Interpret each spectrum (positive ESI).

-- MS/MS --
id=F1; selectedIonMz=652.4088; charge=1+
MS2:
[635.3834,32]
[177.1116,175] "C8H17O4+"
[175.0962,23] "C8H15O4+"
[133.0853,677] "C6H13O3+"
[131.0698,26] "C6H11O3+"
[89.0594,999] "C4H9O2+"
[87.0438,189] "C4H7O2+"
Assignment: Formula C28H58O15, ion [M+NH4]+. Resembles HO-PEG14-OH (OCCOCCOCCOCCOCCOCCOCCOCCOCCOCCOCCOCCOCCOCCO) but not peak for peak; possibly an isomer. Elutes at 280 s.

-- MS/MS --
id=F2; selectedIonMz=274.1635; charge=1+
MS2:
[274.1636,486] "C13H24NO5+ precursor"
[256.1536,382] "C13H22NO4+ (loss of H2O)"
[238.1431,176] "C13H20NO3+ (loss of 2 H2O)"
[184.0957,24]
[182.1167,122] "C10H16NO2+ (loss of C3H8O3)"
[160.0961,72] "C7H14NO3+ (loss of C6H10O2)"
[142.0857,999] "C7H12NO2+ (loss of C6H12O3)"
[128.0704,28]
[124.0756,30]
[115.0750,124] "C6H11O2+ (loss of C7H13NO3)"
[114.0907,191] "C6H12NO+ (loss of C7H12O4)"
[110.0598,185] "C6H8NO+ (loss of C7H16O4)"
[97.0644,225] "C6H9O+ (loss of C7H15NO4)"
[86.0599,65] "C4H8NO+ (loss of C9H16O4)"
[82.0649,434] "C5H8N+ (loss of C8H16O5)"
Assignment: The ion is C13H24NO5+. Elutes at 284 s.

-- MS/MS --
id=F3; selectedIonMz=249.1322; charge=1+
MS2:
[217.1062,479] "C10H17O5+ (loss of CH4O)"
[199.0953,50] "C10H15O4+ (loss of CH6O2)"
[187.0957,534] "C9H15O4+ (loss of C2H6O2)"
[173.0800,388] "C8H13O4+ (loss of C3H8O2)"
[172.1328,41]
[161.0803,580] "C7H13O4+ (loss of C4H8O2)"
[155.0696,474] "C8H11O3+ (loss of C3H10O3)"
[143.0697,507] "C7H11O3+ (loss of C4H10O3)"
[129.0540,475] "C6H9O3+ (loss of C5H12O3)"
[115.0749,799] "C6H11O2+ (loss of C5H10O4)"
[111.0436,999] "C6H7O2+ (loss of C5H14O4)"
[101.0593,48] "C5H9O2+ (loss of C6H12O4)"
[97.0644,118] "C6H9O+ (loss of C5H12O5)"
[83.0489,227] "C5H7O+ (loss of C6H14O5)"
Assignment: Ion C11H21O6+, likely [M+H]+ of C11H20O6; structure open. Elutes at 285 s.
Possible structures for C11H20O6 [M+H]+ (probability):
- 6-O-[2-(2-hydroxyethoxy)ethyl] 1-O-methyl hexanedioate, COC(=O)CCCCC(=O)OCCOCCO (in silico), p=13%
- O=C(O)CCCCCC(=O)OCCOCCO (in silico), p=4%
- not listed, p=83%

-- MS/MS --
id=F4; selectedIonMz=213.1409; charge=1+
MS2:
[213.1410,999] "C11H21N2S+ precursor"
[179.1536,31]
[168.0834,136] "C9H14NS+ (loss of C2H7N)"
[131.0631,846] "C5H11N2S+ (loss of C6H10)"
[124.1114,26]
[102.0367,35] "C4H8NS+ (loss of C7H13N)"
[97.0756,84] "C5H9N2+ (loss of C6H12S)"
[90.0368,486] "C3H8NS+ (loss of C8H13N)"
[88.0754,35]
[84.9595,23]
[83.0853,175] "C6H11+ (loss of C5H10N2S)"
Assignment: Ion C11H21N2S+, likely [M+H]+ of C11H20N2S; structure open. Elutes at 300 s.

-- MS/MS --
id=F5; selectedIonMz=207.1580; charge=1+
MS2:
[151.0959,88] "C6H15O4+ (*OCCOCCOCCO)"
[145.1215,38]
[133.0851,146] "C6H13O3+ (*CCOCCOCCO)"
[107.0697,40]
[101.0956,116] "C6H13O+ (*CCOCCCC)"
[89.0594,999] "C4H9O2+ (*CCOCCO)"
[83.0856,56] "C6H11+ (loss of C4H12O4)"
Assignment: C10H22O4, seen as [M+H]+; assigned to Triethylene glycol monobutyl ether, CCCCOCCOCCOCCO. Elutes at 314 s.
Possible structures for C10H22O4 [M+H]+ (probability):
- Triethylene glycol monobutyl ether, CCCCOCCOCCOCCO, p=98%
- not listed, p=2%

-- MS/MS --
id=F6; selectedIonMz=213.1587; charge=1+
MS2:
[213.1587,540] "C11H21N2O2+ precursor"
[195.1296,22]
[153.0541,25]
[145.0422,28]
[143.9959,25]
[131.0809,67] "C5H11N2O2+ (loss of C6H10)"
[114.0546,68] "C5H8NO2+ (loss of C6H13N)"
[88.0754,999] "C4H10NO+ (loss of C7H11NO)"
[84.9593,26]
[83.0854,48] "C6H11+ (loss of C5H10N2O2)"
Assignment: Ion C11H21N2O2+, likely [M+H]+ of C11H20N2O2; structure open. Class: Oxazinanes. Elutes at 326 s.
Possible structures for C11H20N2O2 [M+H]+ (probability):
- N-cyclohexylmorpholine-4-carboxamide, O=C(NC1CCCCC1)N1CCOCC1, p=43%
- not listed, p=57%

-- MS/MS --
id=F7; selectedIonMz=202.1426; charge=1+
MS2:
[171.1011,42] "C9H15O3+ (loss of CH5N)"
[170.1167,999] "C9H16NO2+ (loss of CH4O)"
[157.1216,25]
[153.0903,180] "C9H13O2+ (loss of CH7NO)"
[152.1063,79] "C9H14NO+ (loss of CH6O2)"
[142.1220,121] "C8H16NO+ (loss of C2H4O2)"
[135.0798,224] "C9H11O+ (loss of CH9NO2)"
[125.0955,470] "C8H13O+ (loss of C2H7NO2)"
[124.1115,101] "C8H14N+ (loss of C2H6O3)"
[109.1007,21]
[107.0850,264] "C8H11+ (loss of C2H9NO3)"
[97.1008,285] "C7H13+ (loss of C3H7NO3)"
[93.0695,45] "C7H9+ (loss of C3H11NO3)"
[83.0853,102] "C6H11+ (loss of C4H9NO3)"
[81.0697,30]
[79.0540,63] "C6H7+ (loss of C4H13NO3)"
Assignment: Ion C10H20NO3+, likely [M+H]+ of C10H19NO3; structure open. Class: Fatty Acyls. Elutes at 331 s.
Possible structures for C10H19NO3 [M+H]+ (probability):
- methyl 9-amino-9-oxononanoate, COC(=O)CCCCCCCC(N)=O, p=42%
- 10-amino-10-oxodecanoic acid, NC(=O)CCCCCCCCC(=O)O, p=3%
- 8-amino-3,6-dimethyl-8-oxooctanoic acid, CC(CCC(C)CC(=O)O)CC(N)=O, p=3%
- not listed, p=52%

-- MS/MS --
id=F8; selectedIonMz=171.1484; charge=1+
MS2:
[171.1483,999] "C9H19N2O+ precursor"
[89.0706,679] "C3H9N2O+ (loss of C6H10)"
[83.0853,101] "C6H11+ (loss of C3H8N2O)"
Assignment: Ion C9H19N2O+, likely [M+H]+ of C9H18N2O; structure open. Elutes at 332 s.
Possible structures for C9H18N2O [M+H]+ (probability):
- 2-amino-N-cyclohexylpropanamide, CC(N)C(=O)NC1CCCCC1, p=8%
- 2-(methylamino)-N-(1-methylcyclopentyl)acetamide, CNCC(=O)NC1(C)CCCC1, p=4%
- 1-Cyclohexyl-3-ethylurea, CCNC(=O)NC1CCCCC1, p=4%
- not listed, p=84%

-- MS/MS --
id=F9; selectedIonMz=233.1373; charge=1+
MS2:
[161.0802,999] "C7H13O4+ (loss of C4H8O)"
[151.0746,28]
[147.0645,38]
[143.0697,729] "C7H11O3+ (loss of C4H10O2)"
[129.0540,538] "C6H9O3+ (loss of C5H12O2)"
[115.0748,796] "C6H11O2+ (loss of C5H10O3)"
[111.0436,879] "C6H7O2+ (loss of C5H14O3)"
[101.0593,88] "C5H9O2+ (loss of C6H12O3)"
[97.0644,107] "C6H9O+ (loss of C5H12O4)"
[83.0489,163] "C5H7O+ (loss of C6H14O4)"
Assignment: Ion C11H21O5+, likely [M+H]+ of C11H20O5; structure open. Elutes at 337 s.
Possible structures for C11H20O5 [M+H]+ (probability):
- 6-O-(4-hydroxybutyl) 1-O-methyl hexanedioate, COC(=O)CCCCC(=O)OCCCCO, p=26%
- 7-(4-hydroxybutoxy)-7-oxoheptanoic acid, O=C(O)CCCCCC(=O)OCCCCO, p=16%
- neopentyl glycol adipate, CC(C)(CO)COC(=O)CCCCC(=O)O, p=3%
- not listed, p=55%

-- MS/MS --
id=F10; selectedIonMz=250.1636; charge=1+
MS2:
[161.0802,999] "C7H13O4+ (loss of C4H11NO)"
[143.0697,575]
[129.0541,174] "C6H9O3+ (loss of C5H15NO2)"
[115.0748,248] "C6H11O2+ (loss of C5H13NO3)"
[111.0436,370] "C6H7O2+ (loss of C5H17NO3)"
[101.0593,27]
[97.0647,32]
[83.0490,39]
Assignment: Ion C11H24NO5+, likely [M+NH4]+ of C11H20O5; structure open. Elutes at 337 s.
Possible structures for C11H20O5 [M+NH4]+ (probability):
- 7-(4-hydroxybutoxy)-7-oxoheptanoic acid, O=C(O)CCCCCC(=O)OCCCCO, p=11%
- 6-O-(4-hydroxybutyl) 1-O-methyl hexanedioate, COC(=O)CCCCC(=O)OCCCCO, p=8%
- not listed, p=81%

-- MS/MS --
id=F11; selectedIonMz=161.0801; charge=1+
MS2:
[161.0804,124] "C7H13O4+ precursor"
[143.0697,171] "C7H11O3+ (loss of H2O)"
[138.0335,191]
[129.0540,554] "C6H9O3+ (loss of CH4O)"
[115.0749,999] "C6H11O2+ (loss of CH2O2)"
[111.0435,794] "C6H7O2+ (loss of CH6O2)"
[101.0592,109] "C5H9O2+ (loss of C2H4O2)"
[97.0644,123] "C6H9O+ (loss of CH2O2 + H2O)"
[83.0489,244] "C5H7O+ (loss of C2H6O3)"
Assignment: The ion is C7H13O4+. Possibly formed in the source. Possibly an in-source product of F9. Elutes at 337 s.

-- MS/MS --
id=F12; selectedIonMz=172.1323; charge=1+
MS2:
[172.1324,50] "C9H18NO2+ precursor"
[155.1059,118] "C9H15O2+ (loss of NH3)"
[148.9761,24]
[137.0955,59] "C9H13O+ (loss of H2O + NH3)"
[130.0856,37]
[119.0850,68] "C9H11+ (loss of 2 H2O + NH3)"
[111.0800,45] "C7H11O+ (loss of C2H7NO)"
[109.1007,999] "C8H13+ (loss of CH5NO2)"
[95.0851,76] "C7H11+ (loss of C2H7NO2)"
[93.0695,30]
[91.0538,35]
[88.0390,106]
[83.0853,43] "C6H11+ (loss of C3H7NO2)"
[81.0697,54] "C6H9+ (loss of C3H9NO2)"
Assignment: Ion C9H18NO2+, likely [M+NH4]+ of C9H14O2; structure open. Elutes at 344 s.

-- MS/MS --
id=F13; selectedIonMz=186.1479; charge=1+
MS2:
[186.1479,999] "C10H20NO2+ precursor"
[169.1214,35] "C10H17O2+ (loss of NH3)"
[154.1219,300] "C9H16NO+ (loss of CH4O)"
[137.0954,856] "C9H13O+ (loss of CH7NO)"
[136.1114,80] "C9H14N+ (loss of CH6O2)"
[134.0957,131] "C9H12N+ (loss of CH8O2)"
[124.1113,29]
[119.0849,465] "C9H11+ (loss of CH9NO2)"
[112.1111,53] "C7H14N+ (loss of C3H6O2)"
[112.0751,38] "C6H10NO+ (loss of C4H10O)"
[111.0801,28]
[109.1007,708] "C8H13+ (loss of C2H7NO2)"
[109.0641,28]
[100.0754,47] "C5H10NO+ (loss of C5H10O)"
[95.0851,662] "C7H11+ (loss of C3H9NO2)"
[95.0487,33]
[93.0694,228] "C7H9+ (loss of C3H11NO2)"
[91.0538,214] "C7H7+ (loss of C3H13NO2)"
[84.9594,46]
[83.0852,28]
[81.0696,39] "C6H9+ (loss of C4H11NO2)"
[79.0540,39] "C6H7+ (loss of C4H13NO2)"
Assignment: The ion is C10H20NO2+. Elutes at 345 s.

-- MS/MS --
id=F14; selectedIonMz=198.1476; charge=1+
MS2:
[198.1479,999] "C11H20NO2+ precursor"
[180.1373,73] "C11H18NO+ (loss of H2O)"
[170.1532,135] "C10H20NO+ (loss of CO)"
[163.1109,113] "C11H15O+ (loss of H2O + NH3)"
[153.1267,330] "C10H17O+ (loss of CH3NO)"
[152.1426,774] "C10H18N+ (loss of CH2O2)"
[145.1003,99] "C11H13+ (loss of 2 H2O + NH3)"
[135.1161,842] "C10H15+ (loss of CH5NO2)"
[121.1010,84] "C9H13+ (loss of C2H7NO2)"
[114.0909,97] "C6H12NO+ (loss of C5H8O)"
[111.1164,107] "C8H15+ (loss of C3H5NO2)"
[111.0800,92] "C7H11O+ (loss of C4H9NO)"
[109.1003,91] "C8H13+ (loss of C3H7NO2)"
[107.0851,257] "C8H11+ (loss of C3H9NO2)"
[100.0753,87] "C5H10NO+ (loss of C6H10O)"
[97.0644,207] "C6H9O+ (loss of C5H11NO)"
[95.0850,133] "C7H11+ (loss of C4H9NO2)"
[93.0695,254] "C7H9+ (loss of C4H11NO2)"
[91.0538,420] "C7H7+ (loss of C4H13NO2)"
[83.0854,94] "C6H11+ (loss of C5H9NO2)"
[81.0697,146] "C6H9+ (loss of C5H11NO2)"
[79.0540,95] "C6H7+ (loss of C5H13NO2)"
Assignment: The ion is C11H20NO2+. Elutes at 347 s.

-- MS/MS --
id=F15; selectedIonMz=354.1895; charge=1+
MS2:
[337.1628,999] "C18H25O6+ (loss of NH3)"
[337.1272,43]
[319.1519,563] "C18H23O5+ (loss of H2O + NH3)"
[301.1421,289] "C18H21O4+ (loss of 2 H2O + NH3)"
[291.1574,433] "C17H23O4+ (loss of CH5NO2)"
[275.1632,77] "C17H23O3+ (loss of CH5NO3)"
[273.1463,129]
[265.1784,695] "C16H25O3+ (loss of C2H3NO3)"
[263.0898,71]
[257.1513,194]
[247.1679,294] "C16H23O2+ (loss of C2H5NO4)"
[239.1421,80] "C17H19O+ (loss of CH9NO5)"
[225.0745,212] "C11H13O5+ (loss of C7H15NO)"
[221.0800,163] "C12H13O4+ (loss of C6H15NO2)"
[219.1006,67] "C13H15O3+ (loss of C5H13NO3)"
[187.1479,63] "C14H19+ (loss of C4H9NO6)"
[179.0686,64] "C10H11O3+ (loss of C8H17NO3)"
[175.1472,109] "C13H19+ (loss of C5H9NO6)"
[169.0851,123] "C9H13O3+ (loss of C9H15NO3)"
[153.0899,72] "C9H13O2+"
[139.1113,63] "C9H15O+"
[95.0850,96] "C7H11+"
Assignment: Ion C18H28NO6+, likely [M+NH4]+ of C18H24O6; structure open. Elutes at 357 s.
Possible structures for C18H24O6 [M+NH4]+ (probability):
- CCCCC1(C)CC2(C)C3=C(O1)C(=O)C(C)OC3=C(O)C(=O)C2O, p=15%
- CC1C2OC(=O)C3C(=O)C(C)(O)OC2C2CCCCC2C1(C)C3=O, p=13%
- CCCC1C2=C(CCC3=C(CC1CC)C(=O)OC3O)C(O)OC2=O, p=8%
- CCC12OC3(CC)C4C(=O)OC1C1(CC)OC4(CC)C3C(=O)OC21, p=6%
- not listed, p=58%

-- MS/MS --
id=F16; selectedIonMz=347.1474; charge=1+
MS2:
[347.1476,579] "C19H23O6+ precursor"
[329.1724,40]
[329.1369,999] "C19H21O5+ (loss of H2O)"
[311.1259,149] "C19H19O4+ (loss of 2 H2O)"
[301.1426,213] "C18H21O4+ (loss of CH2O2)"
[295.0808,66]
[289.1065,53] "C16H17O5+ (loss of C3H6O)"
[287.1261,39]
[277.0695,28]
[271.0964,58] "C16H15O4+ (loss of C3H8O2)"
[261.0747,164] "C14H13O5+ (loss of C5H10O)"
[259.0967,102]
[259.0586,41] "C14H11O5+ (loss of C5H12O)"
[249.1282,38]
[245.0796,263] "C14H13O4+ (loss of C5H10O2)"
[233.0797,177] "C13H13O4+ (loss of C6H10O2)"
[231.0642,112] "C13H11O4+ (loss of C6H12O2)"
[225.1270,30]
[223.1113,31]
[217.0853,37]
[215.0694,50] "C13H11O3+ (loss of C6H12O3)"
[205.0850,57] "C12H13O3+ (loss of C7H10O3)"
Assignment: The ion is C19H23O6+. Elutes at 374 s.

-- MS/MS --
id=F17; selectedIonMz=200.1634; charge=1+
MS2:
[200.1634,89] "C11H22NO2+ precursor"
[183.1371,201] "C11H19O2+ (loss of NH3)"
[165.1267,413] "C11H17O+ (loss of H2O + NH3)"
[147.1161,580] "C11H15+ (loss of 2 H2O + NH3)"
[146.9602,42]
[137.1318,89] "C10H17+ (loss of CH5NO2)"
[128.9503,41]
[123.1163,183] "C9H15+ (loss of C2H7NO2)"
[121.1006,124] "C9H13+ (loss of C2H9NO2)"
[119.0850,148] "C9H11+ (loss of C2H11NO2)"
[107.0852,58] "C8H11+ (loss of C3H11NO2)"
[105.0695,152] "C8H9+ (loss of C3H13NO2)"
[99.0800,80] "C6H11O+ (loss of C5H11NO)"
[97.0643,70] "C6H9O+ (loss of C5H13NO)"
[95.0851,999] "C7H11+ (loss of C4H11NO2)"
[93.0693,44] "C7H9+ (loss of C4H13NO2)"
[91.0537,93] "C7H7+ (loss of C4H15NO2)"
[85.0645,490] "C5H9O+ (loss of C6H13NO)"
[83.0852,67] "C6H11+ (loss of C5H11NO2)"
[83.0489,30]
[81.0697,957] "C6H9+ (loss of C5H13NO2)"
[79.0541,49] "C6H7+ (loss of C5H15NO2)"
Assignment: The ion is C11H22NO2+. Elutes at 377 s.

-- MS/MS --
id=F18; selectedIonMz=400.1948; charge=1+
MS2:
[400.1942,113] "C19H30NO8+ precursor"
[365.1579,999] "C19H25O7+ (loss of H2O + NH3)"
[365.1155,56]
[351.1428,48] "C18H23O7+ (loss of CH7NO)"
[347.1862,39]
[347.1480,466] "C19H23O6+ (loss of 2 H2O + NH3)"
[337.1626,102] "C18H25O6+ (loss of CH5NO2)"
[329.1364,165] "C19H21O5+ (loss of H9NO3)"
[319.1512,188]
[315.1216,49] "C18H19O5+ (loss of CH11NO3)"
[301.1409,302]
[287.1268,37]
[283.1317,90] "C18H19O3+ (loss of CH11NO5)"
[273.1474,144] "C17H21O3+ (loss of C2H9NO5)"
[257.1513,37]
[255.1365,115] "C17H19O2+ (loss of C2H11NO6)"
[245.1529,37]
[239.1411,35]
[227.1055,36]
[219.1010,93] "C13H15O3+ (loss of C6H15NO5)"
[201.0900,36]
[173.0952,95] "C12H13O+"
Assignment: Ion C19H30NO8+, likely [M+NH4]+ of C19H26O8; structure open. Elutes at 378 s.

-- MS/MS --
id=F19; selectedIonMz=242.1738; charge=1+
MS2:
[242.1736,326] "C13H24NO3+ precursor"
[225.1475,205] "C13H21O3+ (loss of NH3)"
[224.1639,77] "C13H22NO2+ (loss of H2O)"
[207.1375,321] "C13H19O2+ (loss of H2O + NH3)"
[189.1267,376] "C13H17O+ (loss of 2 H2O + NH3)"
[179.1423,630] "C12H19O+ (loss of CH5NO2)"
[171.1159,263] "C13H15+ (loss of H9NO3)"
[161.1319,999] "C12H17+ (loss of CH7NO3)"
[147.1163,91] "C11H15+ (loss of C2H9NO3)"
[137.1323,158] "C10H17+ (loss of C3H7NO3)"
[135.1162,102] "C10H15+ (loss of C3H9NO3)"
[133.1005,118] "C10H13+ (loss of C3H11NO3)"
[123.0800,156] "C8H11O+ (loss of C5H13NO2)"
[121.1007,125] "C9H13+ (loss of C4H11NO3)"
[119.0849,192] "C9H11+ (loss of C4H13NO3)"
[107.0853,42] "C8H11+ (loss of C5H13NO3)"
[105.0695,117] "C8H9+ (loss of C5H15NO3)"
[97.0646,70] "C6H9O+ (loss of C7H15NO2)"
[95.0852,263] "C7H11+ (loss of C6H13NO3)"
[93.0695,80] "C7H9+ (loss of C6H15NO3)"
[91.0539,77] "C7H7+ (loss of C6H17NO3)"
[81.0697,172] "C6H9+ (loss of C7H15NO3)"
Assignment: The ion is C13H24NO3+. Elutes at 383 s.

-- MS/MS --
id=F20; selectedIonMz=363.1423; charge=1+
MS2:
[363.1406,463] "C19H23O7+ precursor"
[345.1694,91]
[345.1323,999] "C19H21O6+ (loss of H2O)"
[327.1214,330] "C19H19O5+ (loss of 2 H2O)"
[317.1373,70] "C18H21O5+ (loss of CH2O2)"
[309.1101,75] "C19H17O4+ (loss of 3 H2O)"
[303.0851,195] "C16H15O6+ (loss of C3H8O)"
[299.1266,258] "C18H19O4+ (loss of CH2O2 + H2O)"
[289.0677,82]
[285.1093,77]
[285.0748,155] "C16H13O5+ (loss of C3H10O2)"
[281.1158,187] "C18H17O3+ (loss of CH6O4)"
[275.1240,59]
[267.1039,60]
[265.0695,203] "C13H13O6+ (loss of C6H10O)"
[257.0795,149] "C15H13O4+ (loss of C4H10O3)"
[253.1225,70]
[225.0388,64] "C10H9O6+ (loss of C9H14O)"
[219.0643,75] "C12H11O4+ (loss of C7H12O3)"
[174.1269,73]
[121.1007,270] "C9H13+"
[95.0849,148] "C7H11+"
Assignment: The ion is C19H23O7+. Elutes at 392 s.

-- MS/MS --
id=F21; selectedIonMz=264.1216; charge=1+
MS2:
[264.1219,999] "C14H18NO4+ precursor"
[249.0990,190] "C13H15NO4+•"
[247.1331,37]
[247.0957,52] "C14H15O4+ (loss of NH3)"
[234.1107,22]
[234.0753,170] "C12H12NO4+ (loss of C2H6)"
[233.1040,110] "C13H15NO3+•"
[232.0960,653] "C13H14NO3+ (loss of CH4O)"
[221.1037,48]
[219.1003,23]
[217.0726,115] "C12H11NO3+•"
[215.0938,16]
[206.0808,76] "C11H12NO3+ (loss of C3H6O)"
[204.1011,93] "C12H14NO2+ (loss of C2H4O2)"
[200.0703,18]
[193.0719,43]
[192.0646,56] "C10H10NO3+ (loss of C4H8O)"
[191.0694,44] "C11H11O3+ (loss of C3H7NO)"
[179.0690,68] "C10H11O3+ (loss of C4H7NO)"
[163.0746,59] "C10H11O2+ (loss of C4H7NO2)"
[109.0280,38] "C6H5O2+ (loss of C8H13NO2)"
Assignment: The ion is C14H18NO4+. Elutes at 395 s.

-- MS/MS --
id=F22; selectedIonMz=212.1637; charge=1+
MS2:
[212.1633,286] "C12H22NO2+ precursor"
[195.1372,203] "C12H19O2+ (loss of NH3)"
[177.1266,428] "C12H17O+ (loss of H2O + NH3)"
[159.1162,999] "C12H15+ (loss of 2 H2O + NH3)"
[149.1319,892] "C11H17+ (loss of CH5NO2)"
[147.9892,199]
[135.1163,462] "C10H15+ (loss of C2H7NO2)"
[133.1004,289] "C10H13+ (loss of C2H9NO2)"
[131.0851,222] "C10H11+ (loss of C2H11NO2)"
[121.1006,133] "C9H13+ (loss of C3H9NO2)"
[117.0693,285] "C9H9+ (loss of C3H13NO2)"
[111.0801,132] "C7H11O+ (loss of C5H11NO)"
[107.0851,299] "C8H11+ (loss of C4H11NO2)"
[105.0696,110] "C8H9+ (loss of C4H13NO2)"
[97.0645,193] "C6H9O+ (loss of C6H13NO)"
[95.0851,274] "C7H11+ (loss of C5H11NO2)"
[93.0696,799] "C7H9+ (loss of C5H13NO2)"
[91.0539,165] "C7H7+ (loss of C5H15NO2)"
[88.9523,335]
[83.0856,161] "C6H11+ (loss of C6H11NO2)"
[81.0697,733] "C6H9+ (loss of C6H13NO2)"
[79.0541,231] "C6H7+ (loss of C6H15NO2)"
Assignment: The ion is C12H22NO2+. Elutes at 396 s.

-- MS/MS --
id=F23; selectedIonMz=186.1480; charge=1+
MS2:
[186.1478,59] "C10H20NO2+ precursor"
[169.1216,154] "C10H17O2+ (loss of NH3)"
[151.1112,241] "C10H15O+ (loss of H2O + NH3)"
[133.1006,336] "C10H13+ (loss of 2 H2O + NH3)"
[123.1163,369] "C9H15+ (loss of CH5NO2)"
[109.1008,138] "C8H13+ (loss of C2H7NO2)"
[107.0850,79] "C8H11+ (loss of C2H9NO2)"
[105.0695,48] "C8H9+ (loss of C2H11NO2)"
[97.1008,26]
[95.0852,38]
[93.0695,38]
[91.0539,117] "C7H7+ (loss of C3H13NO2)"
[85.0645,353] "C5H9O+ (loss of C5H11NO)"
[84.9594,30]
[83.0853,54] "C6H11+ (loss of C4H9NO2)"
[81.0697,999] "C6H9+ (loss of C4H11NO2)"
[79.0541,44] "C6H7+ (loss of C4H13NO2)"
Assignment: The ion is C10H20NO2+. Elutes at 402 s.

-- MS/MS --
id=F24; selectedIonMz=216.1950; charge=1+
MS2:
[216.1950,111] "C12H26NO2+ precursor"
[199.1683,51] "C12H23O2+ (loss of NH3)"
[198.1844,249] "C12H24NO+ (loss of H2O)"
[181.1579,526] "C12H21O+ (loss of H2O + NH3)"
[163.1475,999] "C12H19+ (loss of 2 H2O + NH3)"
[139.1112,75] "C9H15O+ (loss of C3H11NO)"
[135.1162,102] "C10H15+ (loss of C2H11NO2)"
[125.0956,154]
[123.1163,69] "C9H15+ (loss of C3H11NO2)"
[121.1007,259] "C9H13+ (loss of C3H13NO2)"
[114.0909,67] "C6H12NO+ (loss of C6H14O)"
[111.0800,163] "C7H11O+ (loss of C5H15NO)"
[109.1008,90] "C8H13+ (loss of C4H13NO2)"
[107.0851,311] "C8H11+ (loss of C4H15NO2)"
[100.0753,66] "C5H10NO+ (loss of C7H16O)"
[97.1008,391] "C7H13+ (loss of C5H13NO2)"
[97.0644,172] "C6H9O+ (loss of C6H17NO)"
[95.0852,205] "C7H11+ (loss of C5H15NO2)"
[93.0695,146] "C7H9+ (loss of C5H17NO2)"
[85.0646,52] "C5H9O+ (loss of C7H17NO)"
[83.0853,473] "C6H11+ (loss of C6H15NO2)"
[81.0697,295] "C6H9+ (loss of C6H17NO2)"
Assignment: The ion is C12H26NO2+. Elutes at 404 s.

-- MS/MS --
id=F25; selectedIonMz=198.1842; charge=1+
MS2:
[198.1841,466] "C12H24NO+ precursor"
[181.1580,278] "C12H21O+ (loss of NH3)"
[181.1009,64]
[163.1473,598] "C12H19+ (loss of H2O + NH3)"
[135.1163,49] "C10H15+ (loss of C2H9NO)"
[128.1064,53] "C7H14NO+ (loss of C5H10)"
[125.0956,48] "C8H13O+ (loss of C4H11N)"
[121.1007,176] "C9H13+ (loss of C3H11NO)"
[115.9638,36]
[114.0911,81] "C6H12NO+ (loss of C6H12)"
[111.0802,67] "C7H11O+ (loss of C5H13N)"
[109.1004,43] "C8H13+ (loss of C4H11NO)"
[107.0852,170] "C8H11+ (loss of C4H13NO)"
[106.0645,37]
[100.0752,78] "C5H10NO+ (loss of C7H14)"
[97.1010,274] "C7H13+ (loss of C5H11NO)"
[97.0645,75] "C6H9O+ (loss of C6H15N)"
[95.0852,140] "C7H11+ (loss of C5H13NO)"
[93.0695,40] "C7H9+ (loss of C5H15NO)"
[91.0539,999] "C7H7+ (loss of C5H17NO)"
[83.0853,335] "C6H11+ (loss of C6H13NO)"
[81.0698,197] "C6H9+ (loss of C6H15NO)"
Assignment: The ion is C12H24NO+. Elutes at 405 s.

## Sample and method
Source given for the study: environmental samples
Acquired on: Q Exactive
Preparation in this study: Soil water solid phase extraction (PPL), eluted with methanol; reverse phase C18 LC-MS/MS, Q Exactive, positive electrospray.
Material: soil dissolved organic matter
Extract: solid phase extraction (PPL), methanol
Method: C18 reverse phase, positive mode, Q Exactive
Setting: Amazon rain-forest soil
Title: Soil DOM
Tags: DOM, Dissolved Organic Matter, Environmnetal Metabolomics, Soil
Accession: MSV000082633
